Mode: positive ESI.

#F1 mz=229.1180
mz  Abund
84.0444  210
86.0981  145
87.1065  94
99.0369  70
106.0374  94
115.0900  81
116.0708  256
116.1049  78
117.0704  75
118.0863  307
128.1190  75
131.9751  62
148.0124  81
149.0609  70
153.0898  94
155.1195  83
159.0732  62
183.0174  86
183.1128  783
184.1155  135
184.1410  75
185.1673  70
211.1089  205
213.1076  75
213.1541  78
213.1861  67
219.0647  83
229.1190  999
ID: Ion formula C10H17N2O4+; adduct and structure open. Class: Carboxylic acids and derivatives. RT 76 s.
Assigned peaks: 84.0444 C4H6NO+ (loss of C6H11NO3); 86.0981 C5H12N+ (loss of C5H5NO4); 116.0708 C5H10NO2+ (loss of C5H7NO2); 117.0704 C9H9+ (loss of CH8N2O4); 118.0863 C5H12NO2+ (loss of C5H5NO2); 149.0609 C9H9O2+ (loss of CH8N2O2); 153.0898 C9H13O2+ (loss of CH4N2O2); 155.1195 C8H15N2O+ (loss of C2H2O3); 183.1128 C9H15N2O2+ (loss of CH2O2); 211.1089 C10H15N2O3+ (loss of H2O); 229.1190 C10H17N2O4+ (precursor)

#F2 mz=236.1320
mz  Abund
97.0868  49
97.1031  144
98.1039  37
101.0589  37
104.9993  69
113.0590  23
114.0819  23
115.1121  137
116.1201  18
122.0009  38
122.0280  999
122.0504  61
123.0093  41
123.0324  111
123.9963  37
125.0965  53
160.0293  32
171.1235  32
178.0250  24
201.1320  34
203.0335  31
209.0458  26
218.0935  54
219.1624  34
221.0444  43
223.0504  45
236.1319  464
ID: Likely formula C10H21NO3S ([M+H]+, ion C10H22NO3S+). Class: Carboxylic acids and derivatives. RT 121 s.
Ranked candidates for C10H21NO3S [M+H]+: S-(1-hydroxy-3-methylhexan-3-yl)-cysteine, CCCC(C)(CCO)SCC(N)C(=O)O, p=41%; something else, p=59%
Assigned peaks: 97.1031 C7H13+ (loss of C3H9NO3S); 104.9993 C3H5O2S+ (loss of C7H17NO); 115.1121 C7H15O+ (loss of C3H7NO2S); 122.0280 C3H8NO2S+ (loss of C7H14O); 125.0965 C8H13O+ (loss of C2H9NO2S); 236.1319 C10H22NO3S+ (precursor)

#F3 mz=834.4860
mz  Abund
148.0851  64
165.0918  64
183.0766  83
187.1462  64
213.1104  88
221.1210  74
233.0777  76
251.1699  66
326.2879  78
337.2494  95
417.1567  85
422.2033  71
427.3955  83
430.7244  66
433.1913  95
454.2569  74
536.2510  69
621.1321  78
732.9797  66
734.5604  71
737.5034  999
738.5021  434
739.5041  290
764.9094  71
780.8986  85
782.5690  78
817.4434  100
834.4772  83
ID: Unassigned. RT 388 s.

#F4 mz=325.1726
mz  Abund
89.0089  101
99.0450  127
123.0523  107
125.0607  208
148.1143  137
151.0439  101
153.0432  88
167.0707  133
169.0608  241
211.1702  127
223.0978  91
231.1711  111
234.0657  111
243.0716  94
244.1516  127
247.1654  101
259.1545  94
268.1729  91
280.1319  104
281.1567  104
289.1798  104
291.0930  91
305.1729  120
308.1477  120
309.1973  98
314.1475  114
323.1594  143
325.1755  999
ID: Likely formula C14H26N2O5 ([M+Na]+, ion C14H26N2NaO5+). Class: Carboxylic acids and derivatives. This ion alone may not settle the call. RT 190 s.
Assigned peaks: 99.0450 C5H7O2+; 123.0523 C4H8N2NaO+; 125.0607 C7H9O2+; 167.0707 C9H11O3+ (loss of C5H15N2NaO2); 211.1702 C13H23O2+ (loss of CH3N2NaO3); 223.0978 C12H15O4+ (loss of C2H11N2NaO); 231.1711 C11H23N2O3+ (loss of C3H3NaO2); 308.1477 C14H23NNaO5+ (loss of NH3); 325.1755 C14H26N2NaO5+ (precursor)

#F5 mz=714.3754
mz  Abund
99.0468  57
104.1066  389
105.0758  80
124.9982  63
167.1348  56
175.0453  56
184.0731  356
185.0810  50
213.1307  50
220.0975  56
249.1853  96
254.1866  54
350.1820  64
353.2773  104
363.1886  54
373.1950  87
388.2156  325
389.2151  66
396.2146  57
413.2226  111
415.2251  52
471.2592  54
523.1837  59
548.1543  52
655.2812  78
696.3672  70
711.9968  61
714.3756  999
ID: Level 4: C34H48FN9O7 | [M+H]+. RT 234 s.
Assigned peaks: 104.1066 C5H14NO+; 175.0453 C4H7N4O4+; 523.1837 C28H28FN2O7+ (loss of C6H21N7); 696.3672 C34H47FN9O6+ (loss of H2O); 714.3756 C34H49FN9O7+ (precursor)

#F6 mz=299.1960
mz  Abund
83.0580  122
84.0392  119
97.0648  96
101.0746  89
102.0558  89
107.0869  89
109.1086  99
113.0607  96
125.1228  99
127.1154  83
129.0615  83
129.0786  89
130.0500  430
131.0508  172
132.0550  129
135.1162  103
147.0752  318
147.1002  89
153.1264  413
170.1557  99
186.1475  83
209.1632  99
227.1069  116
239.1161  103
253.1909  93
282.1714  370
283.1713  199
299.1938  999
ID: Ion formula C15H27N2O4+; adduct and structure open. Class: Carboxylic acids and derivatives. RT 236 s.
Assigned peaks: 97.0648 C6H9O+; 102.0558 C4H8NO2+ (loss of C11H19NO2); 107.0869 C8H11+ (loss of C7H16N2O4); 113.0607 C6H9O2+ (loss of C9H18N2O2); 130.0500 C5H8NO3+ (loss of C10H19NO); 135.1162 C10H15+ (loss of C5H12N2O4); 147.0752 C5H11N2O3+ (loss of C10H16O); 147.1002 C7H15O3+ (loss of C8H12N2O); 153.1264 C10H17O+ (loss of C5H10N2O3); 170.1557 C10H20NO+ (loss of C5H7NO3); 186.1475 C10H20NO2+ (loss of C5H7NO2); 209.1632 C12H21N2O+ (loss of C3H6O3); 253.1909 C14H25N2O2+ (loss of CH2O2); 282.1714 C15H24NO4+ (loss of NH3); 299.1938 C15H27N2O4+ (precursor)

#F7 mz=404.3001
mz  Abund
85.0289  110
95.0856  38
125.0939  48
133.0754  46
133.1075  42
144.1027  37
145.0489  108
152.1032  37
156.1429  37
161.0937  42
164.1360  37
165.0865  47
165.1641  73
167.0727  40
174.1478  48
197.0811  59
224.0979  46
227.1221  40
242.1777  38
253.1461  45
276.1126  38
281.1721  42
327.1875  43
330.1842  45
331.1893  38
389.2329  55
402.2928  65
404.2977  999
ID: [M+H]+ of CAR 14:0;O2, C21H41NO6 (rule-based lipid annotation). RT 227 s.
Assigned peaks: 85.0289 C4H5O2+; 95.0856 C7H11+; 144.1027 C7H14NO2+; 145.0489 C6H9O4+; 165.1641 C12H21+; 174.1478 C9H20NO2+; 197.0811 C10H13O4+; 242.1777 C13H24NO3+ (loss of C8H18O3); 404.2977 C21H42NO6+ (precursor)

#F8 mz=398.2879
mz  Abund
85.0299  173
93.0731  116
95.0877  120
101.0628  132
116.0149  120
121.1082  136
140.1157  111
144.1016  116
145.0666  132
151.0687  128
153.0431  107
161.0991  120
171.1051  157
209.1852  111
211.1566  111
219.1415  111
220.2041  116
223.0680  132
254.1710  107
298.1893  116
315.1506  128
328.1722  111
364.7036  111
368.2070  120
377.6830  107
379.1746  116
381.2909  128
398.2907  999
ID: Level 3: CAR 15:2;O | C22H39NO5 | [M+H]+. RT 265 s.
Assigned peaks: 85.0299 C4H5O2+; 144.1016 C7H14NO2+; 145.0666 C10H9O+; 220.2041 C15H26N+ (loss of C7H14O5); 398.2907 C22H40NO5+ (precursor)

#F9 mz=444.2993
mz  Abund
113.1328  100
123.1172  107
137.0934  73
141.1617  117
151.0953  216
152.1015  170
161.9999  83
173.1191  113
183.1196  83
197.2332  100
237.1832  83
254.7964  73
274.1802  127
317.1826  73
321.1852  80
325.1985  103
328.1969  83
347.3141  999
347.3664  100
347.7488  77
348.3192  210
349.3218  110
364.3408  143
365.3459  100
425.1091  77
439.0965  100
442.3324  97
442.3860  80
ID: Ion formula C20H46NO7S+; adduct and structure open. This ion alone may not settle the call. RT 419 s.
Assigned peaks: 113.1328 C8H17+; 123.1172 C9H15+; 151.0953 C6H15O4+; 173.1191 C9H17O3+; 183.1196 C11H19S+; 237.1832 C15H25O2+; 328.1969 C17H30NO3S+ (loss of C3H16O4); 347.3141 C20H43O4+ (loss of H3NO3S)

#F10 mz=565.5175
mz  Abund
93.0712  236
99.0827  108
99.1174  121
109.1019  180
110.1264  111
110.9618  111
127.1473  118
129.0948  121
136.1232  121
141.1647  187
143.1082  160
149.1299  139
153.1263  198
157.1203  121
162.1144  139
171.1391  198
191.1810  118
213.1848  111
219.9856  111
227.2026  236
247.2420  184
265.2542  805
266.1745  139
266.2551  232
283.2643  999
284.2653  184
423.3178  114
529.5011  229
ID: Ion formula C36H69O4+; adduct and structure open. RT 465 s.
Assigned peaks: 93.0712 C7H9+; 99.1174 C7H15+; 109.1019 C8H13+; 127.1473 C9H19+; 141.1647 C10H21+; 143.1082 C8H15O2+; 153.1263 C10H17O+; 171.1391 C10H19O2+; 191.1810 C14H23+; 213.1848 C13H25O2+; 227.2026 C14H27O2+; 247.2420 C18H31+; 265.2542 C18H33O+; 283.2643 C18H35O2+; 529.5011 C36H65O2+ (loss of 2 H2O)

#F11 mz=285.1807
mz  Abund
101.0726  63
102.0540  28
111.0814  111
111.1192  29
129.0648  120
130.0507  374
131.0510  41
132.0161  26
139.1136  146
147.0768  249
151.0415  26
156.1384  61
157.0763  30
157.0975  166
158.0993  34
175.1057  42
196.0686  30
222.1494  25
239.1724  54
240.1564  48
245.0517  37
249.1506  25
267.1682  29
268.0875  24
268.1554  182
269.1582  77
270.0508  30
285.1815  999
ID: Ion formula C14H25N2O4+; adduct and structure open. Class: Carboxylic acids and derivatives. RT 213 s.
Assigned peaks: 101.0726 C4H9N2O+ (loss of C10H16O3); 102.0540 C4H8NO2+ (loss of C10H17NO2); 111.0814 C7H11O+ (loss of C7H14N2O3); 129.0648 C5H9N2O2+ (loss of C9H16O2); 130.0507 C5H8NO3+ (loss of C9H17NO); 131.0510 C9H7O+ (loss of C5H18N2O3); 139.1136 C9H15O+ (loss of C5H10N2O3); 147.0768 C5H11N2O3+ (loss of C9H14O); 156.1384 C9H18NO+ (loss of C5H7NO3); 157.0975 C7H13N2O2+ (loss of C7H12O2); 222.1494 C13H20NO2+ (loss of CH5NO2); 267.1682 C14H23N2O3+ (loss of H2O); 268.1554 C14H22NO4+ (loss of NH3); 285.1815 C14H25N2O4+ (precursor)

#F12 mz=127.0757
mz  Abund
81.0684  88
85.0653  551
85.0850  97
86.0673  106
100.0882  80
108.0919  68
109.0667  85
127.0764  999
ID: Ion formula C7H11O2+; adduct and structure open. RT 150 s.
Assigned peaks: 81.0684 C6H9+ (loss of CH2O2); 85.0653 C5H9O+ (loss of C2H2O); 109.0667 C7H9O+ (loss of H2O); 127.0764 C7H11O2+ (precursor)

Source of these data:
Organism or sample type: Homo sapiens
Instrument: maXis
Material: skin swab, armpit
Clinical group: healthy
Time: Week 9
Method: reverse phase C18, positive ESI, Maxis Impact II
Title: Lululemon clothes study
Accession: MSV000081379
